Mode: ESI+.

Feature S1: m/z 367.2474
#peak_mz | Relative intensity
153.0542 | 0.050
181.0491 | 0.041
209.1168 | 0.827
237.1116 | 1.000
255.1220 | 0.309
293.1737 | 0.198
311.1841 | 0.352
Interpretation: Tentative composition C21H35O5+. Retention time: 10.7 min.
Peak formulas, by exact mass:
- 153.0542 C8H9O3+
- 181.0491 C9H9O4+
- 209.1168 C12H17O3+
- 237.1116 C13H17O4+
- 255.1220 C13H19O5+
- 293.1737 C17H25O4+
- 311.1841 C17H27O5+

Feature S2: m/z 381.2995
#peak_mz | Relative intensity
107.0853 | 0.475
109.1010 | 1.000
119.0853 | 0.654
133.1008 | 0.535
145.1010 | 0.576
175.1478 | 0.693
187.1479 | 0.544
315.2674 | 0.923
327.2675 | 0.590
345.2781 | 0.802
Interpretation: Ion formula C23H41O4+; adduct and structure open. Retention time: 10.5 min.
Peak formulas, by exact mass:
- 107.0853 C8H11+
- 109.1010 C8H13+
- 119.0853 C9H11+
- 133.1008 C10H13+
- 145.1010 C11H13+
- 175.1478 C13H19+
- 187.1479 C14H19+
- 315.2674 C22H35O+
- 327.2675 C23H35O+
- 345.2781 C23H37O2+

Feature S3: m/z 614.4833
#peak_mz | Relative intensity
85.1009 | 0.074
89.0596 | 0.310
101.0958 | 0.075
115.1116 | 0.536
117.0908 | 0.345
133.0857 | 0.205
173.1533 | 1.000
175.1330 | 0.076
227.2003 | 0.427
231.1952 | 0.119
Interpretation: C31H68NO10+; most likely C31H64O10 as [M+NH4]+. No structure assigned. Retention time: 10.7 min.
Peak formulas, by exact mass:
- 85.1009 C6H13+
- 89.0596 C4H9O2+
- 101.0958 C6H13O+
- 115.1116 C7H15O+
- 117.0908 C6H13O2+
- 133.0857 C6H13O3+
- 173.1533 C10H21O2+
- 175.1330 C9H19O3+
- 227.2003 C14H27O2+
- 231.1952 C13H27O3+
Possible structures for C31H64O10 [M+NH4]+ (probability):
- CCCCOCC(C)OCC(C)OCC(C)OCC(C)OCC(C)OCC(C)OCC(C)OCC(C)OCC(C)O: 43%
- CCCCOC(C)COC(C)COC(C)COC(C)COC(C)COC(C)COC(C)COC(C)COC(C)CO: 14%
- other: 43%

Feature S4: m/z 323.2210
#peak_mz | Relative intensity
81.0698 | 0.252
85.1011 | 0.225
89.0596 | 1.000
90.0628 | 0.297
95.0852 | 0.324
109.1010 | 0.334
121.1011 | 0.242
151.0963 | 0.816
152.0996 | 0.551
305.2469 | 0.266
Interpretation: C19H31O4+; most likely C19H30O4 as [M+H]+. No structure assigned. Retention time: 10.6 min.
Peak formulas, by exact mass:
- 81.0698 C6H9+
- 85.1011 C6H13+
- 95.0852 C7H11+
- 109.1010 C8H13+
- 121.1011 C9H13+
- 151.0963 C6H15O4+

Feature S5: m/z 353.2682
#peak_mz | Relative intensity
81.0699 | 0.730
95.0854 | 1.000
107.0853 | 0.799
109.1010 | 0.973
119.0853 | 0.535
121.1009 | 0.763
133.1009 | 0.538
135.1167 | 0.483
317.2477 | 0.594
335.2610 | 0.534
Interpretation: C21H37O4+; most likely C21H36O4 as [M+H]+. No structure assigned. Retention time: 10.7 min.
Peak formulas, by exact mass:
- 81.0699 C6H9+
- 95.0854 C7H11+
- 107.0853 C8H11+
- 109.1010 C8H13+
- 119.0853 C9H11+
- 121.1009 C9H13+
- 133.1009 C10H13+
- 135.1167 C10H15+
- 317.2477 C21H33O2+

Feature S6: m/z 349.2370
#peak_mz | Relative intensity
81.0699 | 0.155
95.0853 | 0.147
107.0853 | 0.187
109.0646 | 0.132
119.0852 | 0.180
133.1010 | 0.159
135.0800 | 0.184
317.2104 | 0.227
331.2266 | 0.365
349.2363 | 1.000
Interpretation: Ion formula C21H33O4+; adduct and structure open. Retention time: 10.5 min.
Peak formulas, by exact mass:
- 81.0699 C6H9+
- 95.0853 C7H11+
- 107.0853 C8H11+
- 109.0646 C7H9O+
- 119.0852 C9H11+
- 133.1010 C10H13+
- 135.0800 C9H11O+
- 317.2104 C20H29O3+
- 331.2266 C21H31O3+
- 349.2363 C21H33O4+ (precursor)

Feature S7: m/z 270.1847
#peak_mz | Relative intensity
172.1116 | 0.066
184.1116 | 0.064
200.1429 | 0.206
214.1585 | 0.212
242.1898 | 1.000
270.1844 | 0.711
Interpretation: C18H24NO+; most likely C18H23NO as [M+H]+. No structure assigned. Retention time: 10.6 min.
Peak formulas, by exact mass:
- 172.1116 C12H14N+
- 184.1116 C13H14N+
- 200.1429 C14H18N+
- 214.1585 C15H20N+
- 242.1898 C17H24N+
- 270.1844 C18H24NO+ (precursor)

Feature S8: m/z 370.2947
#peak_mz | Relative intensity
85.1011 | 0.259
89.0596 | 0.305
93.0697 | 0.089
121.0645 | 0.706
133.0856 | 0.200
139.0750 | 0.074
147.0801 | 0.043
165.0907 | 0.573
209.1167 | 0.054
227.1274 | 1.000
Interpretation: C21H40NO4+; most likely C21H36O4 as [M+NH4]+. No structure assigned. Retention time: 10.7 min.
Peak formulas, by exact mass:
- 85.1011 C6H13+
- 93.0697 C7H9+
- 121.0645 C8H9O+
- 139.0750 C8H11O2+
- 147.0801 C10H11O+
- 165.0907 C10H13O2+
- 227.1274 C12H19O4+
Possible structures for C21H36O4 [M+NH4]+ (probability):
- CCCCCCC(C)(C)c1ccc(OCCOCCOCCO)cc1: 29%
- other: 71%
